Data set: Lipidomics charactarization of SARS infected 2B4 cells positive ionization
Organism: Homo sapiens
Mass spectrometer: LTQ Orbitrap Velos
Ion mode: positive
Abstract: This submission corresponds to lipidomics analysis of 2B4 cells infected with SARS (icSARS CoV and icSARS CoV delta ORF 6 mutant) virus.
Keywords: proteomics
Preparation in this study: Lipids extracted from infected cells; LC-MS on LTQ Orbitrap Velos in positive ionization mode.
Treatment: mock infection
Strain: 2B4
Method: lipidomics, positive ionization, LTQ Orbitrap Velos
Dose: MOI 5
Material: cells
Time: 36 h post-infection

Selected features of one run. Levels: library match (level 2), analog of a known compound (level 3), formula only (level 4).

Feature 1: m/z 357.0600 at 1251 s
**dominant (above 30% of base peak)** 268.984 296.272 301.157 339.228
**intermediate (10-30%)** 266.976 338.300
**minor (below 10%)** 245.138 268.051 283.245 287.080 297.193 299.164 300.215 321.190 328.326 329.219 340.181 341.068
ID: No confident match or formula.

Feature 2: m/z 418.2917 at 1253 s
**dominant (above 30% of base peak)** 147.079 [C10H11O+] 203.141 [C14H19O+] 259.204 [C18H27O+ (C7H13NO3 lost)] 299.198 [C20H27O2+ (C5H13NO2 lost)]
**intermediate (10-30%)** 285.182 [C19H25O2+ (C6H15NO2 lost)] 355.260 [C24H35O2+ (CH5NO2 lost)]
**minor (below 10%)** 143.069 [C7H11O3+] 229.120 [C15H17O2+ (C10H23NO2 lost)] 271.204 [C19H27O+ (C6H13NO3 lost)] 327.266 [C23H35O+ (C2H5NO3 lost)]
ID: The ion is C25H40NO4+.

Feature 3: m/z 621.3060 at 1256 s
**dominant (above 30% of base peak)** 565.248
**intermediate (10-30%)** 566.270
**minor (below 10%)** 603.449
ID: Not annotated.

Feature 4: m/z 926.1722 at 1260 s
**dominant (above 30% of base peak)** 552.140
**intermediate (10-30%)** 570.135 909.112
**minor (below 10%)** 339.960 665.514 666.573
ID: Unassigned.

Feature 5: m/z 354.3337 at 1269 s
**dominant (above 30% of base peak)** 95.085 [C7H11+] 97.100 [C7H13+] 109.100 [C8H13+] 111.116 [C8H15+] 301.286 [C22H37+ (2 H2O + NH3 lost)] 309.313 [C21H41O+ (CH3NO lost)] 319.297 [C22H39O+ (H2O + NH3 lost)] 337.307 [C22H41O2+ (NH3 lost)] 354.334 [precursor]
**intermediate (10-30%)** 121.100 [C9H13+] 123.116 [C9H15+] 125.131 [C9H17+] 135.116 [C10H15+] 147.115 [C11H15+] 149.131 [C11H17+] 161.131 [C12H17+ (C10H27NO2 lost)] 175.147 [C13H19+ (C9H25NO2 lost)] 336.323 [C22H42NO+ (H2O lost)]
ID: C22H44NO2+; most likely C22H43NO2 as [M+H]+. No structure assigned.

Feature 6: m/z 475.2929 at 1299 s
**dominant (above 30% of base peak)** 307.107 [C16H20O4P+ (C12H24 lost)] 363.169 [C20H28O4P+ (C8H16 lost)] 419.231 [C24H36O4P+ (C4H8 lost)]
**intermediate (10-30%)** 401.177
**minor (below 10%)** 251.045 [C12H12O4P+]
ID: C28H44O4P+; most likely C28H43O4P as [M+H]+. No structure assigned. Class: Organic phosphoric acids and derivatives.
Candidates for C28H43O4P [M+H]+, with the chance of each: bis(2,4-ditert-butylphenyl) hydrogen phosphate, CC(C)(C)c1ccc(OP(=O)(O)Oc2ccc(C(C)(C)C)cc2C(C)(C)C)c(C(C)(C)C)c1 0.35; other 0.65

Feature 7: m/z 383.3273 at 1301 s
**dominant (above 30% of base peak)** 161.131 [C12H17+] 365.317 [C27H41+ (H2O lost)] 383.327 [precursor]
**intermediate (10-30%)** 95.085 [C7H11+] 109.100 [C8H13+] 121.100 [C9H13+] 127.111 [C8H15O+] 133.100 [C10H13+] 135.116 [C10H15+] 147.116 [C11H15+] 149.131 [C11H17+] 159.115 [C12H15+] 163.147 [C12H19+] 175.147 [C13H19+] 189.162 [C14H21+ (C13H22O lost)] 215.177 [C16H23+ (C11H20O lost)]
**minor (below 10%)** 201.162 [C15H21+ (C12H22O lost)] 255.209 [C19H27+ (C8H16O lost)]
ID: The ion is C27H43O+. Class: Steroids and steroid derivatives.
Candidates for C27H44O2 [M+H-H2O]+, with the chance of each: 24-oxocholesterol (LMST01010133), CC(C)C(=O)CCC(C)C1CCC2C3CC=C4CC(O)CCC4(C)C3CCC12C 0.13; other 0.87

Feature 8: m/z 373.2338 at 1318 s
**dominant (above 30% of base peak)** 287.162 [C18H23O3+ (C5H10O lost)] 355.224 [C23H31O3+ (H2O lost)] 373.234 [precursor]
**minor (below 10%)** 221.149 233.152 [C15H21O2+ (C8H12O2 lost)] 291.227 303.227 317.172 [C19H25O4+ (C4H8 lost)]
ID: The ion is C23H33O4+.

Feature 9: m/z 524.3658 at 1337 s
**dominant (above 30% of base peak)** 104.106 [C5H14NO+] 184.072 [C5H15NO4P+]
**intermediate (10-30%)** 506.356 [C26H53NO6P+ (H2O lost)] 524.372 [precursor]
**minor (below 10%)** 270.277 [C17H36NO+] 341.302 468.240
ID: Lipid: LPC 18:0 (C26H54NO7P, [M+H]+).

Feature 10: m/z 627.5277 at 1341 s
**dominant (above 30% of base peak)** 91.054 [C7H7+] 93.069 [C7H9+] 95.085 [C7H11+] 105.069 [C8H9+] 109.100 [C8H13+] 119.085 [C9H11+] 133.100 [C10H13+] 341.302 [C21H41O3+]
**intermediate (10-30%)** 97.100 [C7H13+] 107.085 [C8H11+] 117.069 [C9H9+] 121.100 [C9H13+] 123.116 [C9H15+] 131.084 [C10H11+] 145.100 [C11H13+] 147.115 [C11H15+] 171.115 [C13H15+] 203.178 [C15H23+]
ID: C41H71O4+; most likely C41H72O5 as [M+H-H2O]+. No structure assigned. Class: Glycerolipids.

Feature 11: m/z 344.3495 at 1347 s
**dominant (above 30% of base peak)** 288.287 [C17H38NO2+ (C4H8 lost)] 344.350 [precursor]
**intermediate (10-30%)** 270.277 [C17H36NO+ (C4H10O lost)]
**minor (below 10%)** 106.085
ID: The ion is C21H46NO2+.

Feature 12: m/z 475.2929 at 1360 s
**dominant (above 30% of base peak)** 307.107 [C16H20O4P+ (C12H24 lost)] 363.168 [C20H28O4P+ (C8H16 lost)] 419.230 [C24H36O4P+ (C4H8 lost)]
**intermediate (10-30%)** 475.292 [precursor]
**minor (below 10%)** 251.045 [C12H12O4P+]
ID: C28H44O4P+; most likely C28H43O4P as [M+H]+. No structure assigned. Class: Organic phosphoric acids and derivatives.
Candidates for C28H43O4P [M+H]+, with the chance of each: bis(2,4-ditert-butylphenyl) hydrogen phosphate, CC(C)(C)c1ccc(OP(=O)(O)Oc2ccc(C(C)(C)C)cc2C(C)(C)C)c(C(C)(C)C)c1 0.36; other 0.64

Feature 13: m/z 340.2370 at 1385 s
**dominant (above 30% of base peak)** 149.095 [C10H13O+ (C13H19O lost)] 164.118 [C11H16O+•] 177.126 [C12H17O+ (*Cc1cc(C)cc(C(C)(C)C)c1O)]
**intermediate (10-30%)** 161.095 [C11H13O+ (C12H19O lost)] 283.166 [C19H23O2+ (*c1cc(C)cc(Cc2cc(C)cc(C(C)(C)C)c2O)c1O)] 284.175 [C19H24O2+•] 340.234 [precursor]
**minor (below 10%)** 95.085 97.101 109.100 121.064 [C8H9O+] 121.100 135.116 176.119 227.105 [C15H15O2+ (C8H17 lost)] 228.113 269.152 [C18H21O2+ (C5H11 lost)] 324.202
ID: 2,2`-Methylenebis(6-tert-butyl-p-cresol), C23H32O2, [M]+, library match (level 2). SMILES Cc1cc(Cc2cc(C)cc(C(C)(C)C)c2O)c(O)c(C(C)(C)C)c1

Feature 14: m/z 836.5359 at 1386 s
**dominant (above 30% of base peak)** 184.072 207.996 651.528
**intermediate (10-30%)** 95.085 [C7H11+] 109.100 [C8H13+] 119.085 [C9H11+] 120.965 131.084 [C10H11+] 341.302 [C21H41O3+] 748.486 [C42H71NO8P+ (C4H8O2 lost)] 749.489
**minor (below 10%)** 91.054 [C7H7+] 93.069 [C7H9+] 117.069 [C9H9+] 123.116 [C9H15+] 133.100 [C10H13+] 145.100 [C11H13+] 629.539
ID: phosphatidylserine; PS 40:6; C46H78NO10P; [M+H]+.

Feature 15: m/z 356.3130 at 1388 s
**dominant (above 30% of base peak)** 95.085 [C7H11+] 164.118 [C11H16O+•] 177.126 [C12H17O+ (C9H25NO2 lost)] 180.113 [C11H16O2+•] 192.113 286.008 300.168 310.272 [C19H36NO2+ (C2H6O lost)]
**intermediate (10-30%)** 90.054 [C3H8NO2+] 109.100 [C8H13+] 132.064 [C5H10NO3+] 177.090 193.121 [C12H17O2+ (C9H25NO lost)] 266.282 [C18H36N+ (C3H6O3 lost)] 284.293 [C18H38NO+ (C3H4O2 lost)] 285.008 299.162 356.314 [precursor]
ID: C21H42NO3+; most likely C21H41NO3 as [M+H]+. No structure assigned.

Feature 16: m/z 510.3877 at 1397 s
**dominant (above 30% of base peak)** 104.106 [C5H14NO+]
**intermediate (10-30%)** 184.072 [C5H15NO4P+] 510.385 [precursor]
**minor (below 10%)** 124.999 [C2H6O4P+]
ID: C26H56NO6P, seen as [M+H]+: LPC O-18:0. (ether lysophosphatidylcholine)

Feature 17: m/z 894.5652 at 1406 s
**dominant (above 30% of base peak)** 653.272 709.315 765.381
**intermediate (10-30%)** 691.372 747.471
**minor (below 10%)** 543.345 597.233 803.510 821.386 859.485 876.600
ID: No confident match or formula.

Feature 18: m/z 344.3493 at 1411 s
**dominant (above 30% of base peak)** 288.287 [C17H38NO2+ (C4H8 lost)] 344.350 [precursor]
**intermediate (10-30%)** 270.277 [C17H36NO+ (C4H10O lost)]
**minor (below 10%)** 106.085
ID: The ion is C21H46NO2+.

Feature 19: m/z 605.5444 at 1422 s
**dominant (above 30% of base peak)** 95.085 [C7H11+] 97.101 [C7H13+] 109.100 [C8H13+] 605.546 [precursor]
**intermediate (10-30%)** 111.116 [C8H15+] 121.100 [C9H13+] 123.116 [C9H15+] 135.116 [C10H15+] 137.131 [C10H17+] 149.131 [C11H17+] 247.240 [C18H31+] 265.251 [C18H33O+]
**minor (below 10%)** 93.069 [C7H9+] 107.085 [C8H11+] 151.147 [C11H19+] 163.147 [C12H19+] 165.162 [C12H21+] 267.267 [C18H35O+]
ID: C39H73O4+; most likely C39H74O5 as [M+H-H2O]+. No structure assigned. Class: Glycerolipids.

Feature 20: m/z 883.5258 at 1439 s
**dominant (above 30% of base peak)** 293.224 [C22H29+] 311.235 [C22H31O+] 313.271 [C19H37O3+] 367.259 [C18H40O5P+] 623.498
**intermediate (10-30%)** 184.072 [C9H12O4+•] 269.224 [C20H29+] 385.270 [C25H37O3+] 641.508
**minor (below 10%)** 171.115 [C13H15+] 183.116 [C14H15+] 199.147 [C15H19+] 211.146 [C16H19+] 213.163 [C16H21+] 225.162 [C17H21+] 283.016 283.240 [C21H31+] 327.230 [C22H31O2+]
ID: [M+H]+ of PI 38:6, C47H79O13P.

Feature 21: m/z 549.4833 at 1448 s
**dominant (above 30% of base peak)** 95.085 [C7H11+] 109.100 [C8H13+] 121.100 [C9H13+] 135.116 [C10H15+] 549.483 [precursor]
**intermediate (10-30%)** 97.101 [C7H13+] 111.116 [C8H15+] 123.116 [C9H15+] 137.131 [C10H17+] 149.131 [C11H17+] 219.209 [C16H27+] 237.220 [C16H29O+] 239.235 [C16H31O+]
**minor (below 10%)** 93.069 [C7H9+] 107.085 [C8H11+] 125.132 [C9H17+] 133.085 163.147 [C12H19+]
ID: The ion is C35H65O4+.

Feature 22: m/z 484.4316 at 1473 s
**dominant (above 30% of base peak)** 270.277 [C17H36NO+] 288.287 [C17H38NO2+ (C12H20O2 lost)] 484.432 [precursor]
**minor (below 10%)** 141.090 [C8H13O2+] 197.152 [C12H21O2+] 466.420
ID: Ion formula probably C29H58NO4+.

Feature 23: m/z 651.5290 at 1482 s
**dominant (above 30% of base peak)** 91.054 [C7H7+] 93.069 [C7H9+] 95.085 [C7H11+] 97.100 [C7H13+] 105.069 [C8H9+] 107.085 [C8H11+] 109.100 [C8H13+] 117.069 [C9H9+] 119.085 [C9H11+] 121.100 [C9H13+] 131.084 [C10H11+] 133.100 [C10H13+] 135.116 [C10H15+] 145.100 [C11H13+] 184.072 651.529 [precursor]
**intermediate (10-30%)** 159.115 [C12H15+] 265.251
ID: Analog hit: DG 36:6 | [M+H-H2O]+ | delta +56.0626 | +C4H8. Ion formula C43H71O4+. Treat the relationship as a lead only.

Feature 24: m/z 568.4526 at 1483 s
**dominant (above 30% of base peak)** 568.453 [precursor]
**intermediate (10-30%)** 167.105 [C10H15O2+] 195.137 [C12H19O2+] 281.173 [C16H25O4+]
**minor (below 10%)** 104.070 [C4H10NO2+] 115.075 [C6H11O2+] 137.095 [C9H13O+] 177.126 [C12H17O+] 225.110 [C12H17O4+] 237.147 [C14H21O3+] 270.277 [C17H36NO+] 298.308 [C19H40NO+] 314.303 [C19H40NO2+] 332.314 [C19H42NO3+] 358.219 [C18H32NO6+] 506.416 [C31H56NO4+ (C2H6O2 lost)] 520.432 [C32H58NO4+ (CH4O2 lost)] 550.446
ID: The ion is C33H62NO6+.

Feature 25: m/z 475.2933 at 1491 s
**dominant (above 30% of base peak)** 307.107 [C16H20O4P+ (C12H24 lost)] 363.168 [C20H28O4P+ (C8H16 lost)] 419.230 [C24H36O4P+ (C4H8 lost)]
**minor (below 10%)** 251.044 [C12H12O4P+]
ID: C28H44O4P+; most likely C28H43O4P as [M+H]+. No structure assigned. Class: Organic phosphoric acids and derivatives.
Candidates for C28H43O4P [M+H]+, with the chance of each: bis(2,4-ditert-butylphenyl) hydrogen phosphate, CC(C)(C)c1ccc(OP(=O)(O)Oc2ccc(C(C)(C)C)cc2C(C)(C)C)c(C(C)(C)C)c1 0.36; other 0.64

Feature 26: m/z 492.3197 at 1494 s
**dominant (above 30% of base peak)** 210.183 [C13H24NO+] 270.277 [C17H36NO+] 320.328 [C22H42N+ (C6H5O4P lost)] 338.338 [C22H44NO+ (C6H3O3P lost)]
**intermediate (10-30%)** 163.110 [C11H15O+] 249.147 380.167 436.228 474.327
**minor (below 10%)** 126.020 177.090 182.152 [C11H20NO+] 211.186 227.210 324.212 379.164 418.220 418.300
ID: The ion is C28H47NO4P+. This ion alone may not settle the call.

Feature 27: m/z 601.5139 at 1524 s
**dominant (above 30% of base peak)** 93.069 [C7H9+] 95.085 [C7H11+] 107.085 [C8H11+] 109.100 [C8H13+] 121.100 [C9H13+]
**intermediate (10-30%)** 91.054 [C7H7+] 97.100 [C7H13+] 105.069 [C8H9+] 119.085 [C9H11+] 123.116 [C9H15+] 131.084 [C10H11+] 133.100 [C10H13+] 135.116 [C10H15+] 137.131 [C10H17+] 163.147 [C12H19+]
**minor (below 10%)** 145.100 [C11H13+] 149.131 [C11H17+] 161.131 [C12H17+]
ID: C39H69O4+; most likely C39H70O5 as [M+H-H2O]+. No structure assigned. Class: Glycerolipids.

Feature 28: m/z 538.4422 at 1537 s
**dominant (above 30% of base peak)** 520.432 [C32H58NO4+ (H2O lost)] 538.442 [precursor]
**intermediate (10-30%)** 270.277 [C17H36NO+]
**minor (below 10%)** 226.251 288.288 295.188 [C17H27O4+] 338.229 [C19H32NO4+] 356.240 [C19H34NO5+ (C13H26 lost)] 521.434
ID: Ion formula probably C32H60NO5+.

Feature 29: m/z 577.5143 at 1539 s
**dominant (above 30% of base peak)** 95.085 [C7H11+] 97.100 [C7H13+] 109.100 [C8H13+]
**intermediate (10-30%)** 93.069 [C7H9+] 107.085 [C8H11+] 111.116 [C8H15+] 121.100 [C9H13+] 123.116 [C9H15+] 135.116 [C10H15+] 149.131 [C11H17+] 577.514 [precursor]
**minor (below 10%)** 137.131 [C10H17+] 151.147 [C11H19+] 163.147 [C12H19+] 165.162 239.234 247.240 [C18H31+] 265.250 [C18H33O+]
ID: The ion is C37H69O4+. Class: Glycerolipids.
